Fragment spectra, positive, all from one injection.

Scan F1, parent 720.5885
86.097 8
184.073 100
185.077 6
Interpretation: ether phosphatidylcholine; PC O-32:0; C40H82NO7P; [M+H]+. Sum composition; the individual chains are not resolved. Retention 10.3 min. Energy setting: 30.
Peak formulas, by exact mass: 184.073 C5H15NO4P+; 86.097 C5H12N+

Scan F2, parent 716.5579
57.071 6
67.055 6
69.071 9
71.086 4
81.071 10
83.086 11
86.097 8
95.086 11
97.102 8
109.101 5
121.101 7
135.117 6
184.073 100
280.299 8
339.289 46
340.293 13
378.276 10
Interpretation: [M+H]+ of PC O-32:2, C40H78NO7P (rule-based lipid annotation). Retention 10.3 min. Energy setting: 30.
Peak formulas, by exact mass: 339.289 C21H39O3+; 184.073 C5H15NO4P+; 135.117 C10H15+; 121.101 C9H13+; 109.101 C8H13+; 97.102 C7H13+; 95.086 C7H11+; 86.097 C5H12N+; 83.086 C6H11+; 81.071 C6H9+; 71.086 C5H11+; 69.071 C5H9+; 67.055 C5H7+; 57.071 C4H9+

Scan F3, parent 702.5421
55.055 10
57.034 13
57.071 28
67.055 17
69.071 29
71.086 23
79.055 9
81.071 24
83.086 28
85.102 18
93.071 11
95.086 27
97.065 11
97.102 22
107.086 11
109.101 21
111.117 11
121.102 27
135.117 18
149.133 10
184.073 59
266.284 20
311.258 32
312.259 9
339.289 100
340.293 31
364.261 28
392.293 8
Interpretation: The ion is C39H77NO7P+. Class: Glycerophospholipids. Retention 10.3 min. Energy setting: 30.
Peak formulas, by exact mass: 392.293 C20H43NO4P+; 364.261 C22H36O4+•; 339.289 C21H39O3+; 184.073 C5H15NO4P+; 149.133 C11H17+; 135.117 C10H15+; 121.102 C9H13+; 111.117 C8H15+; 109.101 C8H13+; 107.086 C8H11+; 97.102 C7H13+; 97.065 C6H9O+; 95.086 C7H11+; 93.071 C7H9+; 85.102 C6H13+; 83.086 C6H11+; 81.071 C6H9+; 79.055 C6H7+; 71.086 C5H11+; 69.071 C5H9+; 67.055 C5H7+; 57.071 C4H9+; 57.034 C3H5O+; 55.055 C4H7+

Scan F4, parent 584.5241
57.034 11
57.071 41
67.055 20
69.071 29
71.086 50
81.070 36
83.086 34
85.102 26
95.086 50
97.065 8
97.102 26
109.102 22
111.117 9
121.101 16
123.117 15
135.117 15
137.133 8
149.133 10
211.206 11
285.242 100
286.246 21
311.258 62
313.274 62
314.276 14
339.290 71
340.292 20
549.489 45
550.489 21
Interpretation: DG 32:1, C35H66O5, [M+NH4]+; diacylglycerol by its class-specific fragments. Retention 10.3 min. Energy setting: 30.
Peak formulas, by exact mass: 549.489 C35H65O4+; 339.290 C21H39O3+; 313.274 C19H37O3+; 311.258 C19H35O3+; 211.206 C14H27O+; 149.133 C11H17+; 137.133 C10H17+; 135.117 C10H15+; 123.117 C9H15+; 121.101 C9H13+; 111.117 C8H15+; 109.102 C8H13+; 97.102 C7H13+; 97.065 C6H9O+; 95.086 C7H11+; 85.102 C6H13+; 83.086 C6H11+; 81.070 C6H9+; 71.086 C5H11+; 69.071 C5H9+; 67.055 C5H7+; 57.071 C4H9+; 57.034 C3H5O+

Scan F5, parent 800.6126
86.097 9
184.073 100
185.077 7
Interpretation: The ion is C45H87NO8P+. Class: Glycerophospholipids. Retention 10.3 min. Energy setting: 30.
Peak formulas, by exact mass: 184.073 C5H15NO4P+; 86.097 C5H12N+

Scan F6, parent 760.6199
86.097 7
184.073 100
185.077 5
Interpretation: [M+H]+ of PC O-35:1, C43H86NO7P (rule-based lipid annotation). Only the total of carbons and double bonds is known. Retention 10.4 min. Energy setting: 30.
Peak formulas, by exact mass: 184.073 C5H15NO4P+; 86.097 C5H12N+

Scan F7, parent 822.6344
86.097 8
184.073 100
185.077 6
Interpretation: Lipid: PC O-40:5 (C48H88NO7P, [M+H]+). Retention 10.4 min. Energy setting: 30.
Peak formulas, by exact mass: 184.073 C5H15NO4P+; 86.097 C5H12N+

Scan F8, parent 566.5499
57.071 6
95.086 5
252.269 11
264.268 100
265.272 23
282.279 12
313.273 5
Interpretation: [M+H]+ of Cer 18:1;O2/18:0, C36H71NO3 (rule-based lipid annotation). Retention 10.4 min. Energy setting: 30.
Peak formulas, by exact mass: 282.279 C18H36NO+; 264.268 C18H34N+; 252.269 C17H34N+; 95.086 C7H11+; 57.071 C4H9+

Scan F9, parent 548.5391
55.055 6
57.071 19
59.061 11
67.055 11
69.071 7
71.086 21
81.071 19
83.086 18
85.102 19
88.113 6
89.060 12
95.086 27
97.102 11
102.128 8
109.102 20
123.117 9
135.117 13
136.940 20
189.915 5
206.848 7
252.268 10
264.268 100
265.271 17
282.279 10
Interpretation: [M+H-H2O]+ of Cer 18:1;O2/18:0, C36H71NO3 (rule-based lipid annotation). Retention 10.4 min. Energy setting: 30.
Peak formulas, by exact mass: 282.279 C18H36NO+; 135.117 C10H15+; 123.117 C9H15+; 109.102 C8H13+; 102.128 C6H16N+; 97.102 C7H13+; 95.086 C7H11+; 88.113 C5H14N+; 85.102 C6H13+; 83.086 C6H11+; 81.071 C6H9+; 71.086 C5H11+; 69.071 C5H9+; 67.055 C5H7+; 57.071 C4H9+; 55.055 C4H7+

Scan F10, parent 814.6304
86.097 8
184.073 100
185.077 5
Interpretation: phosphatidylcholine; PC 38:2; C46H88NO8P; [M+H]+. Sum composition; the individual chains are not resolved. Retention 10.4 min. Energy setting: 30.
Peak formulas, by exact mass: 184.073 C5H15NO4P+; 86.097 C5H12N+

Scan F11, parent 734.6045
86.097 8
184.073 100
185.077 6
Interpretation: ether phosphatidylcholine; PC O-33:0; C41H84NO7P; [M+H]+. Retention 10.4 min. Energy setting: 30.
Peak formulas, by exact mass: 184.073 C5H15NO4P+; 86.097 C5H12N+

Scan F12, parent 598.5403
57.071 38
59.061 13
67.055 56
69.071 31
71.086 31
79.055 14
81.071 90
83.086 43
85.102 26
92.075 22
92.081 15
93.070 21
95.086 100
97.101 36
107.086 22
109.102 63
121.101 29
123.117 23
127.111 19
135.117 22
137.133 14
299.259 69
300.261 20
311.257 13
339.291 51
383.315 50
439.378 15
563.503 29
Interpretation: Lipid: DG 15:0_18:1 (C36H68O5, [M+NH4]+). Retention 10.4 min. Energy setting: 30.
Peak formulas, by exact mass: 439.378 C27H51O4+; 339.291 C21H39O3+; 299.259 C18H35O3+; 137.133 C10H17+; 135.117 C10H15+; 127.111 C8H15O+; 123.117 C9H15+; 121.101 C9H13+; 109.102 C8H13+; 107.086 C8H11+; 97.101 C7H13+; 95.086 C7H11+; 93.070 C7H9+; 85.102 C6H13+; 83.086 C6H11+; 81.071 C6H9+; 79.055 C6H7+; 71.086 C5H11+; 69.071 C5H9+; 67.055 C5H7+; 57.071 C4H9+

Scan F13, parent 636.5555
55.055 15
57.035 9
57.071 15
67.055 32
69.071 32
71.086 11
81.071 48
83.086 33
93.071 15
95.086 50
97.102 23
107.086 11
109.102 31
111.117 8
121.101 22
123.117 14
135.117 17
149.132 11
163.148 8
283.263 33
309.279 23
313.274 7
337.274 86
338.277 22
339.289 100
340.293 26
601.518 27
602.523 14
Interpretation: Lipid: DG 18:1_18:2 (C39H70O5, [M+NH4]+). Retention 10.5 min. Energy setting: 30.
Peak formulas, by exact mass: 339.289 C21H39O3+; 337.274 C21H37O3+; 313.274 C19H37O3+; 309.279 C20H37O2+; 283.263 C18H35O2+; 163.148 C12H19+; 149.132 C11H17+; 135.117 C10H15+; 123.117 C9H15+; 121.101 C9H13+; 111.117 C8H15+; 109.102 C8H13+; 107.086 C8H11+; 97.102 C7H13+; 95.086 C7H11+; 93.071 C7H9+; 83.086 C6H11+; 81.071 C6H9+; 71.086 C5H11+; 69.071 C5H9+; 67.055 C5H7+; 57.071 C4H9+; 57.035 C3H5O+; 55.055 C4H7+

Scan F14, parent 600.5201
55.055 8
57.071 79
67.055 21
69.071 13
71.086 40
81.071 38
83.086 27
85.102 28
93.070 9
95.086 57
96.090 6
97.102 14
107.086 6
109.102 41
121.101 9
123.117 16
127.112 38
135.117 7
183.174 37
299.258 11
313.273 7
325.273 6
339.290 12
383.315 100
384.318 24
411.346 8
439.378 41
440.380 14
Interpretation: triacylglycerol; TG 32:0; C35H66O6; [M+NH4]+. Retention 10.5 min. Energy setting: 30.
Peak formulas, by exact mass: 339.290 C21H39O3+; 299.258 C18H35O3+; 183.174 C12H23O+; 135.117 C10H15+; 127.112 C8H15O+; 123.117 C9H15+; 121.101 C9H13+; 109.102 C8H13+; 107.086 C8H11+; 97.102 C7H13+; 95.086 C7H11+; 93.070 C7H9+; 85.102 C6H13+; 83.086 C6H11+; 81.071 C6H9+; 71.086 C5H11+; 69.071 C5H9+; 67.055 C5H7+; 57.071 C4H9+; 55.055 C4H7+

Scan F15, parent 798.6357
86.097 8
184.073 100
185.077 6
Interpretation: [M+H]+ of PC O-38:3, C46H88NO7P (rule-based lipid annotation). Retention 10.5 min. Energy setting: 30.
Peak formulas, by exact mass: 184.073 C5H15NO4P+; 86.097 C5H12N+

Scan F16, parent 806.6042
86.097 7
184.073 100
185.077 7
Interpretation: The ion is C47H85NO7P+. Class: Glycerophospholipids. Retention 10.5 min. Energy setting: 30.
Peak formulas, by exact mass: 184.073 C5H15NO4P+; 86.097 C5H12N+

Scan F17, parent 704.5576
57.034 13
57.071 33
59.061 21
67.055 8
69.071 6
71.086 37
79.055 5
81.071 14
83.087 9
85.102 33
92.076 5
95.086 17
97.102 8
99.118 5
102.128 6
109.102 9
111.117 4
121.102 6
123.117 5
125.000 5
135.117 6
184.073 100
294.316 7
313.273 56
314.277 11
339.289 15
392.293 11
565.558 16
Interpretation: Level 3: PC O-31:1 | C39H78NO7P | [M+H]+. Retention 10.5 min. Energy setting: 30.
Peak formulas, by exact mass: 565.558 C37H73O3+; 392.293 C20H43NO4P+; 294.316 C20H40N+; 184.073 C5H15NO4P+; 135.117 C10H15+; 125.000 C2H6O4P+; 123.117 C9H15+; 121.102 C9H13+; 111.117 C8H15+; 109.102 C8H13+; 102.128 C6H16N+; 99.118 C7H15+; 97.102 C7H13+; 95.086 C7H11+; 85.102 C6H13+; 83.087 C6H11+; 81.071 C6H9+; 79.055 C6H7+; 71.086 C5H11+; 69.071 C5H9+; 67.055 C5H7+; 57.071 C4H9+; 57.034 C3H5O+

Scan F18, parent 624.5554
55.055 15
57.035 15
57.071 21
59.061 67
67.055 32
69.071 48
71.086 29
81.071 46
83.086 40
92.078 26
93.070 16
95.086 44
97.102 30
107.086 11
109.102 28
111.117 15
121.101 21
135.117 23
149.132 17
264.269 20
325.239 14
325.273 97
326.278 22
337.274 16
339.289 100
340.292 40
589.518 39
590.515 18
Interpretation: Lipid: DG 17:1_18:1 (C38H70O5, [M+NH4]+). Retention 10.5 min. Energy setting: 30.
Peak formulas, by exact mass: 590.515 C37H68NO4+; 337.274 C21H37O3+; 325.239 C19H33O4+; 264.269 C18H34N+; 149.132 C11H17+; 135.117 C10H15+; 121.101 C9H13+; 111.117 C8H15+; 109.102 C8H13+; 107.086 C8H11+; 97.102 C7H13+; 95.086 C7H11+; 93.070 C7H9+; 83.086 C6H11+; 81.071 C6H9+; 71.086 C5H11+; 69.071 C5H9+; 67.055 C5H7+; 57.071 C4H9+; 57.035 C3H5O+; 55.055 C4H7+

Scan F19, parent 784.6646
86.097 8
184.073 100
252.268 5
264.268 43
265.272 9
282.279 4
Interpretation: Fragments are those of a hexosylceramide. Mass fits HexCer 18:1;O2/22:0, C46H89NO8, as [M+H]+. Retention 10.5 min. Energy setting: 30.
Peak formulas, by exact mass: 252.268 C17H34N+

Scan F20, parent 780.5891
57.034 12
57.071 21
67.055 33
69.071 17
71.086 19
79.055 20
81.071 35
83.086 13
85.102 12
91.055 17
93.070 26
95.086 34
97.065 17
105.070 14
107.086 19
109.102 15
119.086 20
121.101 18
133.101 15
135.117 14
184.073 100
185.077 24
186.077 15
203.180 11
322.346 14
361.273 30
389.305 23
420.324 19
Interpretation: The ion is C45H83NO7P+. Class: Glycerophospholipids. Retention 10.5 min. Energy setting: 30.
Peak formulas, by exact mass: 420.324 C22H47NO4P+; 389.305 C25H41O3+; 203.180 C15H23+; 184.073 C5H15NO4P+; 135.117 C10H15+; 133.101 C10H13+; 121.101 C9H13+; 119.086 C9H11+; 109.102 C8H13+; 107.086 C8H11+; 105.070 C8H9+; 97.065 C6H9O+; 95.086 C7H11+; 93.070 C7H9+; 91.055 C7H7+; 85.102 C6H13+; 83.086 C6H11+; 81.071 C6H9+; 79.055 C6H7+; 71.086 C5H11+; 69.071 C5H9+; 67.055 C5H7+; 57.071 C4H9+; 57.034 C3H5O+

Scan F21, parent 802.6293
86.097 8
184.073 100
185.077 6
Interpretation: PC 37:1, C45H88NO8P, [M+H]+; phosphatidylcholine by its class-specific fragments. Only the total of carbons and double bonds is known. Retention 10.6 min. Energy setting: 30.
Peak formulas, by exact mass: 184.073 C5H15NO4P+; 86.097 C5H12N+

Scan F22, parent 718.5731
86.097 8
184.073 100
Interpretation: ether phosphatidylcholine; PC O-32:1; C40H80NO7P; [M+H]+. Retention 10.6 min. Energy setting: 30.
Peak formulas, by exact mass: 184.073 C5H15NO4P+; 86.097 C5H12N+

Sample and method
Source: Homo sapiens
Instrument: Thermo Q Exactive Orbitrap
This injection: genotype: IFITM3 overexpression; material: cultured cells; strain: THP1; chromatography: Reversed phase; ACQUITY UPLC HSS T3 (150 x 2.1mm,1.8um); group: THP1 Oe-IFITM3
Dataset: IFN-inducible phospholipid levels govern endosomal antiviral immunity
